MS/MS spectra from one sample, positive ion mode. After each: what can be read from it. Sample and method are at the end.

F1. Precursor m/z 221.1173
161.096 : 100 "C11H13O+ (loss of C2H4O2)"; 193.157 : 5; 203.106 : 19 "C13H15O2+ (loss of H2O)"; 203.143 : 4; 221.116 : 21 "precursor".
Which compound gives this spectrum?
The ion is C13H17O3+. Confidence 1.00. Retention 18.3 min.

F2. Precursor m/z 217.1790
69.071 : 16 "C5H9+"; 89.060 : 19; 111.118 : 100 "C8H15+"; 129.070 : 22; 129.128 : 45 "C8H17O+ (loss of C4H8O2)"; 147.081 : 32; 155.071 : 16; 173.080 : 30; 199.098 : 20; 199.162 : 13.
Annotation?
Likely formula C12H24O3 ([M+H]+, ion C12H25O3+). Confidence 0.93. Retention 19.4 min.
Ranked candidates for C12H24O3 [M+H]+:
  CC(C)C(=O)OCC(C)(C)C(O)C(C)C (19%)
  3-hydroxy-2,4,4-trimethylpentyl 2-methylpropanoate, CC(C)C(=O)OCC(C)C(O)C(C)(C)C (3%)
  Propanoic acid, 2-methyl-, 2-ethyl-3-hydroxyhexyl ester, CCCC(O)C(CC)COC(=O)C(C)C (3%)
  other (75%)

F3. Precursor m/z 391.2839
319.241 : 6 "C24H31+ (loss of H8O4)"; 337.250 : 40 "C24H33O+ (loss of 3 H2O)"; 355.265 : 100 "C24H35O2+ (loss of 2 H2O)"; 373.274 : 41 "C24H37O3+ (loss of H2O)".
Best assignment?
The ion is C24H39O4+. Class: Steroids and steroid derivatives. Confidence 1.00. Retention 18.8 min.

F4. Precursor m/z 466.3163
319.242 : 10 "C24H31+"; 337.251 : 34 "C24H33O+"; 412.284 : 100 "C26H38NO3+ (loss of 3 H2O)"; 430.296 : 21 "C26H40NO4+ (loss of 2 H2O)".
Best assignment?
Putatively glycocholic acid (C26H43NO6, [M+H]+): CC(CCC(=O)NCC(=O)O)C1CCC2C3C(O)CC4CC(O)CCC4(C)C3CC(O)C12C. Compound class: Steroids and steroid derivatives. Retention 16.6 min.

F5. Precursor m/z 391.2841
145.101 : 5 "C11H13+"; 309.259 : 97 "C23H33+ (loss of CH6O4)"; 319.244 : 7 "C24H31+ (loss of H8O4)"; 337.253 : 31 "C24H33O+ (loss of 3 H2O)"; 355.264 : 100 "C24H35O2+ (loss of 2 H2O)"; 373.276 : 64 "C24H37O3+ (loss of H2O)"; 391.284 : 9 "precursor".
Annotation?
Neutral formula C24H38O4 ([M+H]+); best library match 12-Ketolithocholic acid, SMILES CC(CCC(=O)O)C1CCC2C3CCC4CC(O)CCC4(C)C3CC(=O)C12C. (Steroids and steroid derivatives). Retention 19.0 min.

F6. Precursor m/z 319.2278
191.137 : 9; 199.148 : 25 "C15H19+"; 255.215 : 35; 263.167 : 6 "C16H23O3+ (loss of C4H8)"; 273.222 : 100 "C19H29O+ (loss of CH2O2)"; 283.137 : 7; 283.198 : 8; 301.179 : 14; 301.218 : 21 "C20H29O2+ (loss of H2O)"; 319.225 : 74 "precursor".
Which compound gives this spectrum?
Likely formula C20H30O3 ([M+H]+, ion C20H31O3+). Class: Prenol lipids. Confidence 0.91. Retention 18.1 min.
Ranked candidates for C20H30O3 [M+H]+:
  Isosteviol, CC12CCC3C(CCC4C(C)(C(=O)O)CCCC34C)(CC1=O)C2 (24%)
  other (76%)

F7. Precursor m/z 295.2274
121.101 : 5 "C9H13+"; 135.116 : 6 "C10H15+"; 173.135 : 5; 187.154 : 5; 205.157 : 4; 241.197 : 7 "C18H25+ (loss of 3 H2O)"; 259.206 : 17 "C18H27O+ (loss of 2 H2O)"; 277.217 : 100 "C18H29O2+ (loss of H2O)"; 295.225 : 47 "precursor".
What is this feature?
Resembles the [M+H]+ spectrum of FA 18:2;O (m/z 297.2424); the precursor differs by -H2. So [M+H]+ of C18H30O3. The link is tentative. Retention 18.5 min.

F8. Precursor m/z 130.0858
61.031 : 34; 89.061 : 100 "C4H9O2+ (loss of C2H3N)".
Annotation?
The ion is C6H12NO2+. Confidence 1.00. Retention 19.3 min.

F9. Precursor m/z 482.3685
57.035 : 15 "C3H5O+"; 99.082 : 51 "C6H11O+"; 101.097 : 13 "C6H13O+"; 117.088 : 16; 157.124 : 100 "C9H17O2+"; 175.127 : 20; 215.163 : 38 "C12H23O3+"; 251.193 : 23; 465.332 : 38; 465.355 : 26.
What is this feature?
Likely formula C24H48O8 ([M+NH4]+, ion C24H52NO8+). Class: Organooxygen compounds. Confidence 0.96. Retention 19.4 min.
Ranked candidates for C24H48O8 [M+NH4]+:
  C=CCOCC(C)OCC(C)OCC(C)OCC(C)OCC(C)OCC(C)OCC(C)O (in silico) (17%)
  C=CCOC(C)COC(C)COC(C)COC(C)COC(C)COC(C)COC(C)CO (in silico) (3%)
  other (80%)

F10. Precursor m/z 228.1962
83.087 : 4 "C6H11+"; 95.087 : 10 "C7H11+"; 109.103 : 9 "C8H13+"; 133.102 : 7 "C10H13+ (loss of C3H13NO2)"; 147.117 : 5 "C11H15+ (loss of C2H11NO2)"; 151.149 : 8 "C11H19+ (loss of C2H7NO2)"; 175.149 : 69 "C13H19+ (loss of 2 H2O + NH3)"; 193.160 : 54 "C13H21O+ (loss of H2O + NH3)"; 211.170 : 40 "C13H23O2+ (loss of NH3)"; 228.197 : 100 "precursor".
Annotation?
The ion is C13H26NO2+. Class: Fatty Acyls. Confidence 1.00. Retention 17.5 min.

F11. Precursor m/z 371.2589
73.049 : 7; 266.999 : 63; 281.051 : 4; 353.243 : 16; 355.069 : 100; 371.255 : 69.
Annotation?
No annotation. Retention 17.7 min.

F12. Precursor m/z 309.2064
123.083 : 7; 165.091 : 7 "C10H13O2+"; 171.114 : 6; 175.152 : 7; 217.194 : 9 "C16H25+ (loss of C2H4O4)"; 245.192 : 14 "C17H25O+ (loss of CH2O2 + H2O)"; 263.201 : 19 "C17H27O2+ (loss of CH2O2)"; 273.184 : 61 "C18H25O2+ (loss of 2 H2O)"; 291.194 : 100 "C18H27O3+ (loss of H2O)"; 291.269 : 17.
Identity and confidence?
The ion is C18H29O4+. Confidence 0.97. Retention 16.8 min.

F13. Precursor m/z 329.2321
163.112 : 8 "C11H15O+"; 171.101 : 7 "C9H15O3+"; 175.113 : 4 "C12H15O+"; 193.124 : 24; 211.133 : 58 "C12H19O3+"; 275.203 : 13 "C18H27O2+ (loss of 3 H2O)"; 293.212 : 100 "C18H29O3+ (loss of 2 H2O)"; 311.222 : 26 "C18H31O4+ (loss of H2O)".
What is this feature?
Likely formula C18H32O5 ([M+H]+, ion C18H33O5+). Confidence 0.86. Retention 17.4 min.

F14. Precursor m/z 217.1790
69.071 : 19 "C5H9+"; 89.064 : 13; 111.048 : 10; 111.116 : 100 "C8H15+"; 129.070 : 54; 129.126 : 46 "C8H17O+ (loss of C4H8O2)"; 147.082 : 35; 155.071 : 28; 173.081 : 65; 199.170 : 44 "C12H23O2+ (loss of H2O)".
Annotation?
Likely formula C12H24O3 ([M+H]+, ion C12H25O3+). Confidence 0.95. Retention 19.2 min.
Ranked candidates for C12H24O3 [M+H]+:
  CC(C)C(=O)OCC(C)(C)C(O)C(C)C (20%)
  3-hydroxy-2,4,4-trimethylpentyl 2-methylpropanoate, CC(C)C(=O)OCC(C)C(O)C(C)(C)C (3%)
  Propanoic acid, 2-methyl-, 2-ethyl-3-hydroxyhexyl ester, CCCC(O)C(CC)COC(=O)C(C)C (3%)
  other (74%)

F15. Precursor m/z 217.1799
69.072 : 16 "C5H9+"; 111.118 : 100 "C8H15+"; 129.069 : 9; 129.129 : 17 "C8H17O+ (loss of C4H8O2)"; 147.078 : 5; 155.070 : 7; 173.082 : 11; 199.166 : 34; 208.106 : 8.
Best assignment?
Likely formula C12H24O3 ([M+H]+, ion C12H25O3+). Confidence 0.94. Retention 19.0 min.
Ranked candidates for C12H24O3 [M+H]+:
  CC(C)C(=O)OCC(C)(C)C(O)C(C)C (20%)
  3-hydroxy-2,4,4-trimethylpentyl 2-methylpropanoate, CC(C)C(=O)OCC(C)C(O)C(C)(C)C (3%)
  Propanoic acid, 2-methyl-, 2-ethyl-3-hydroxyhexyl ester, CCCC(O)C(CC)COC(=O)C(C)C (3%)
  other (74%)

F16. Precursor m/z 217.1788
69.073 : 23; 89.060 : 13; 111.118 : 100 "C8H15+"; 129.068 : 30; 129.127 : 34 "C8H17O+ (loss of C4H8O2)"; 147.083 : 18; 155.072 : 28; 173.080 : 50; 199.090 : 10; 199.171 : 30 "C12H23O2+ (loss of H2O)".
Which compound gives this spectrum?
Likely formula C12H24O3 ([M+H]+, ion C12H25O3+). Confidence 0.94. Retention 18.4 min.
Ranked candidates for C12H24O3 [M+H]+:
  CC(C)C(=O)OCC(C)(C)C(O)C(C)C (20%)
  3-hydroxy-2,4,4-trimethylpentyl 2-methylpropanoate, CC(C)C(=O)OCC(C)C(O)C(C)(C)C (3%)
  Propanoic acid, 2-methyl-, 2-ethyl-3-hydroxyhexyl ester, CCCC(O)C(CC)COC(=O)C(C)C (3%)
  other (74%)

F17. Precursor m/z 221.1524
137.094 : 3; 153.086 : 9; 161.098 : 5 "C11H13O+ (loss of C3H8O)"; 161.132 : 9 "C12H17+ (loss of C2H4O2)"; 165.091 : 12 "C10H13O2+ (loss of C4H8)"; 175.148 : 10 "C13H19+ (loss of CH2O2)"; 193.158 : 21 "C13H21O+ (loss of CO)"; 203.145 : 10 "C14H19O+ (loss of H2O)"; 206.158 : 6; 221.154 : 100 "precursor".
What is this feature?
The ion is C14H21O2+. Confidence 1.00. Retention 18.2 min.

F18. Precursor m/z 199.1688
69.071 : 31 "C5H9+"; 71.048 : 16 "C4H7O+"; 111.116 : 100 "C8H15+ (loss of C4H8O2)"; 135.119 : 9; 157.971 : 13; 163.142 : 4; 171.090 : 5; 181.083 : 7; 199.171 : 70 "precursor".
Identity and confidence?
The ion is C12H23O2+. Confidence 0.92. Retention 18.3 min.

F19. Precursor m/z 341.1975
149.059 : 10 "C9H9O2+"; 163.112 : 4 "C11H15O+"; 267.123 : 100 "C14H19O5+ (loss of C4H10O)"; 285.133 : 19 "C14H21O6+ (loss of C4H8)"; 323.184 : 25 "C18H27O5+ (loss of H2O)".
Best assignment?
Likely formula C18H28O6 ([M+H]+, ion C18H29O6+). Class: Benzene and substituted derivatives. Confidence 0.95. Retention 18.9 min.
Ranked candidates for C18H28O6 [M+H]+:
  CC(C)(C)c1cc(CCC(=O)OCC(CO)(CO)CO)ccc1O (in silico) (21%)
  other (79%)

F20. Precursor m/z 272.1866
195.138 : 47 "C12H19O2+ (loss of C2H7NO2)"; 254.248 : 59; 255.160 : 100 "C14H23O4+ (loss of NH3)".
Which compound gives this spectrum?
Likely formula C14H22O4 ([M+NH4]+, ion C14H26NO4+). Confidence 0.97. Retention 17.5 min.

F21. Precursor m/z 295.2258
145.103 : 4 "C11H13+"; 151.116 : 4; 171.110 : 4; 179.101 : 4; 179.136 : 4; 249.219 : 6; 259.202 : 5; 277.183 : 11; 277.218 : 41 "C18H29O2+ (loss of H2O)"; 295.225 : 100 "precursor".
Annotation?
The ion is C18H31O3+. Class: Fatty Acyls. Confidence 0.99. Retention 18.2 min.

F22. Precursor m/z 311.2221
163.111 : 5 "C11H15O+"; 171.103 : 5 "C9H15O3+"; 223.135 : 6 "C13H19O3+ (loss of C5H12O)"; 275.202 : 17 "C18H27O2+ (loss of 2 H2O)"; 293.211 : 100 "C18H29O3+ (loss of H2O)"; 311.219 : 16 "precursor".
What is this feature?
The ion is C18H31O4+. Confidence 0.98. Retention 17.4 min.

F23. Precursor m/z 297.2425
99.080 : 4 "C6H11O+"; 113.096 : 4 "C7H13O+"; 147.117 : 4 "C11H15+"; 163.148 : 4 "C12H19+"; 243.211 : 8 "C18H27+ (loss of 3 H2O)"; 261.221 : 13 "C18H29O+ (loss of 2 H2O)"; 279.233 : 100 "C18H31O2+ (loss of H2O)"; 281.051 : 6; 297.243 : 17 "precursor".
Identity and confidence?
The ion is C18H33O3+. Confidence 1.00. Retention 19.1 min.

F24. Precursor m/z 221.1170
161.097 : 100 "C11H13O+ (loss of C2H4O2)"; 193.158 : 4; 203.108 : 16 "C13H15O2+ (loss of H2O)"; 221.120 : 21 "precursor".
What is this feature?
The ion is C13H17O3+. Confidence 1.00. Retention 18.4 min.

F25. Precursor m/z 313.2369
137.096 : 5; 139.110 : 4; 171.101 : 5; 241.200 : 5; 249.223 : 10 "C17H29O+ (loss of CH2O2 + H2O)"; 259.206 : 8 "C18H27O+ (loss of 3 H2O)"; 277.216 : 43 "C18H29O2+ (loss of 2 H2O)"; 295.227 : 100 "C18H31O3+ (loss of H2O)".
Which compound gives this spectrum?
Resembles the [M+H]+ spectrum of FA 18:3;O (m/z 295.2268); the precursor differs by +H2O. That gives C18H33O4+. The link is tentative. Retention 18.2 min.

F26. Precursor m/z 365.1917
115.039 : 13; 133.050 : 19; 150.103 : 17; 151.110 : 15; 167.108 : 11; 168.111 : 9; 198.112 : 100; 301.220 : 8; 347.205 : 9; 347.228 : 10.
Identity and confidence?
No annotation. Retention 16.7 min.

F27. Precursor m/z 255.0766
209.070 : 33 "C13H9N2O+ (loss of CH2O2)"; 227.080 : 4 "C13H11N2O2+ (loss of CO)"; 237.064 : 100 "C14H9N2O2+ (loss of H2O)"; 255.076 : 44 "precursor".
What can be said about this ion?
Likely formula C14H10N2O3 ([M+H]+, ion C14H11N2O3+). Confidence 0.97. Retention 16.8 min.
Ranked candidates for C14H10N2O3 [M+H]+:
  6-(hydroxymethyl)phenazine-1-carboxylic acid, O=C(O)c1cccc2nc3c(CO)cccc3nc12 (23%)
  other (77%)

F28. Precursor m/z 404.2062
69.037 : 5; 105.070 : 100 "C8H9+"; 111.054 : 8; 121.065 : 52 "C8H9O+"; 129.054 : 15 "C6H9O3+"; 147.065 : 30 "C6H11O4+"; 260.254 : 6; 267.121 : 35 "C14H19O5+"; 281.110 : 5; 387.180 : 54 "C22H27O6+ (loss of NH3)".
Annotation?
Likely formula C22H26O6 ([M+NH4]+, ion C22H30NO6+). Confidence 0.96. Retention 18.2 min.
Ranked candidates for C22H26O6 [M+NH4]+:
  Cc1ccc(C2OC3COC(c4ccc(C)cc4)OC3C(C(O)CO)O2)cc1 (47%)
  Cc1cccc(C2OC3COC(c4cccc(C)c4)OC3C(C(O)CO)O2)c1 (6%)
  Cc1ccccc1C1OC2COC(c3ccccc3C)OC2C(C(O)CO)O1 (5%)
  Cc1ccc(C2OCC(C3OC(c4ccc(C)cc4)OC3C(O)CO)O2)cc1 (4%)
  other (38%)

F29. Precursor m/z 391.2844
145.101 : 6 "C11H13+"; 309.259 : 95 "C23H33+ (loss of CH6O4)"; 319.246 : 9 "C24H31+ (loss of H8O4)"; 327.271 : 4; 337.254 : 28 "C24H33O+ (loss of 3 H2O)"; 355.263 : 100 "C24H35O2+ (loss of 2 H2O)"; 373.273 : 65 "C24H37O3+ (loss of H2O)"; 391.286 : 9 "precursor".
Annotation?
C24H38O4, seen as [M+H]+. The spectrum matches 12-Ketolithocholic acid, CC(CCC(=O)O)C1CCC2C3CCC4CC(O)CCC4(C)C3CC(=O)C12C (MSI level 2). Class: Lipids and lipid-like molecules > Steroids and steroid derivatives. Retention 18.9 min.

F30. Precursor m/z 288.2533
88.077 : 9 "C4H10NO+"; 106.088 : 28 "C4H12NO2+"; 227.202 : 24 "C14H27O2+ (loss of C2H7NO)"; 270.244 : 6 "C16H32NO2+ (loss of H2O)"; 288.255 : 100 "precursor".
Annotation?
[M+H]+ of C16H33NO3: Lauryl diethanolamide, CCCCCCCCCCCC(=O)N(CCO)CCO, or an isomer much like it. Class: Fatty Acyls. Confidence 0.99. Retention 19.2 min.
Ranked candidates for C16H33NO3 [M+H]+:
  Lauryl diethanolamide, CCCCCCCCCCCC(=O)N(CCO)CCO (16%)
  other (84%)

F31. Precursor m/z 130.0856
61.031 : 28; 89.061 : 100 "C4H9O2+ (loss of C2H3N)".
What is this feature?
The ion is C6H12NO2+. Confidence 1.00. Retention 18.2 min.

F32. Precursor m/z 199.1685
69.071 : 24 "C5H9+"; 111.041 : 6; 111.116 : 80 "C8H15+ (loss of C4H8O2)"; 157.967 : 8; 163.150 : 13 "C12H19+ (loss of 2 H2O)"; 171.043 : 5; 181.080 : 6; 181.127 : 4; 181.154 : 11; 199.168 : 100 "precursor".
Identity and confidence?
The ion is C12H23O2+. Confidence 0.92. Retention 18.1 min.

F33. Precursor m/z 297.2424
133.065 : 12 "C9H9O+"; 137.133 : 4 "C10H17+"; 243.213 : 8 "C18H27+ (loss of 3 H2O)"; 261.223 : 15 "C18H29O+ (loss of 2 H2O)"; 279.231 : 100 "C18H31O2+ (loss of H2O)"; 281.049 : 39; 297.240 : 21 "precursor".
Which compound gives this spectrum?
The ion is C18H33O3+. Confidence 1.00. Retention 19.3 min.

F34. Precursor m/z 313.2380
171.103 : 10 "C9H15O3+"; 179.139 : 5; 193.127 : 7; 195.137 : 25 "C12H19O2+"; 249.226 : 5; 259.195 : 6; 259.213 : 6; 277.218 : 57 "C18H29O2+ (loss of 2 H2O)"; 295.225 : 100 "C18H31O3+ (loss of H2O)"; 313.241 : 5 "precursor".
Which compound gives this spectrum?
The ion is C18H33O4+. Another ion of the same compound would help confirm this. Confidence 0.91. Retention 18.0 min.

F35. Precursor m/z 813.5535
245.153 : 5 "C16H21O2+"; 271.168 : 13 "C18H23O2+"; 317.229 : 8 "C24H29+"; 335.237 : 32 "C24H31O+"; 353.250 : 100 "C24H33O2+"; 371.260 : 40 "C24H35O3+"; 389.270 : 28 "C24H37O4+".
Best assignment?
The ion is C48H77O10+. Class: Steroids and steroid derivatives. Confidence 1.00. Retention 17.1 min.
Ranked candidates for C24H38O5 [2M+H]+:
  7-Ketodeoxycholic acid, CC(CCC(=O)O)C1CCC2C3C(=O)CC4CC(O)CCC4(C)C3CC(O)C12C (30%)
  other (70%)

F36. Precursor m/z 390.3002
209.136 : 5; 213.165 : 5 "C16H21+"; 227.143 : 7; 319.241 : 22 "C24H31+ (loss of H9NO3)"; 337.252 : 57 "C24H33O+ (loss of 2 H2O + NH3)"; 354.279 : 100 "C24H36NO+ (loss of 2 H2O)"; 372.204 : 6; 372.295 : 24; 390.294 : 17.
Best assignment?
The ion is C24H40NO3+. Class: Steroids and steroid derivatives. Confidence 1.00. Retention 16.7 min.

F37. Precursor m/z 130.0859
61.031 : 38; 89.061 : 100 "C4H9O2+ (loss of C2H3N)".
Identity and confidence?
The ion is C6H12NO2+. Confidence 0.98. Retention 19.4 min.

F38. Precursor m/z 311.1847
209.117 : 40 "C12H17O3+"; 237.114 : 100 "C13H17O4+ (loss of C4H10O)"; 255.125 : 35 "C13H19O5+ (loss of C4H8)"; 275.201 : 19; 293.175 : 21 "C17H25O4+ (loss of H2O)"; 293.211 : 11.
Annotation?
Tentative composition C17H27O5+. Confidence 0.83. Retention 18.5 min.

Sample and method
Instrument: TripleTOF 5600
Sample metadata: run type: pooled QC; method: TripleTOF 5600+ positive, Phenyl-Hexyl nanoLC
Title: Untargeted Metabolomics of cell-free extracts from Aspergillus sydowii grown under low- and high-salt conditions
Tags: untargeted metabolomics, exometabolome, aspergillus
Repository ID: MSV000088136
